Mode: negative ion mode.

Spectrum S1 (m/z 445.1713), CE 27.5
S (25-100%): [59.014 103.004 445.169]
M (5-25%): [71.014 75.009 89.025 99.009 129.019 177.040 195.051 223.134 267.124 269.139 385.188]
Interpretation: C20H29O11-; most likely C20H30O11 as [M-H]-. No structure assigned. Confidence 0.98.
Peaks:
  59.014 C2H3O2-
  71.014 C3H3O2-
  75.009 C2H3O3-
  89.025 C3H5O3-
  99.009 C4H3O3-
  103.004 C3H3O4-
  129.019 C5H5O4-
  177.040 C6H9O6-
  195.051 C6H11O7-
  223.134 C13H19O3-
  267.124 C14H19O5-
  269.139 C14H21O5-
  445.169 precursor

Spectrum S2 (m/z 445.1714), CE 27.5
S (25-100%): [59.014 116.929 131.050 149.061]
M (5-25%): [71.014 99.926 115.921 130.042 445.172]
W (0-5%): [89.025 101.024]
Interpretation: C20H29O11-; most likely C20H30O11 as [M-H]-. No structure assigned. Confidence 0.82.
Peaks:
  59.014 C2H3O2-
  71.014 C3H3O2-
  89.025 C3H5O3-
  101.024 C4H5O3-
  130.042 C9H6O-•
  131.050 C9H7O-
  149.061 C9H9O2-
  445.172 precursor

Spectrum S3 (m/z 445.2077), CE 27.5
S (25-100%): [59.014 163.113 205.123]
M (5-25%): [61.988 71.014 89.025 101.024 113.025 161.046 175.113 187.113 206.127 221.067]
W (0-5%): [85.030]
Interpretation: Composition C21H33O10-; not identified further. Confidence 1.00.
Peaks:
  59.014 C2H3O2-
  71.014 C3H3O2-
  85.030 C4H5O2-
  89.025 C3H5O3-
  101.024 C4H5O3-
  113.025 C5H5O3-
  161.046 C6H9O5-
  163.113 C11H15O-
  175.113 C12H15O-
  187.113 C13H15O-
  205.123 C13H17O2-
  221.067 C8H13O7-

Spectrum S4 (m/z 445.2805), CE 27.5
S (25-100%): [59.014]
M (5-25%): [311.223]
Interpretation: Ion formula probably C23H41O8-. Confidence 0.73.
Peaks:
  59.014 C2H3O2-
  311.223 C18H31O4-

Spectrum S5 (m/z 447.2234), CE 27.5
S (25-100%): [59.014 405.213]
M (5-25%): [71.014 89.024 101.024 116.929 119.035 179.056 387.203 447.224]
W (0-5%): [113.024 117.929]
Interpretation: Composition C21H35O10-; not identified further. Class: Prenol lipids. Confidence 1.00.
Peaks:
  59.014 C2H3O2-
  71.014 C3H3O2-
  89.024 C3H5O3-
  101.024 C4H5O3-
  113.024 C5H5O3-
  119.035 C4H7O4-
  179.056 C6H11O6-
  387.203 C19H31O8-
  447.224 precursor

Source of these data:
Species named by the depositors: Sedum alfredii
Instrument: Q Exactive
Dataset: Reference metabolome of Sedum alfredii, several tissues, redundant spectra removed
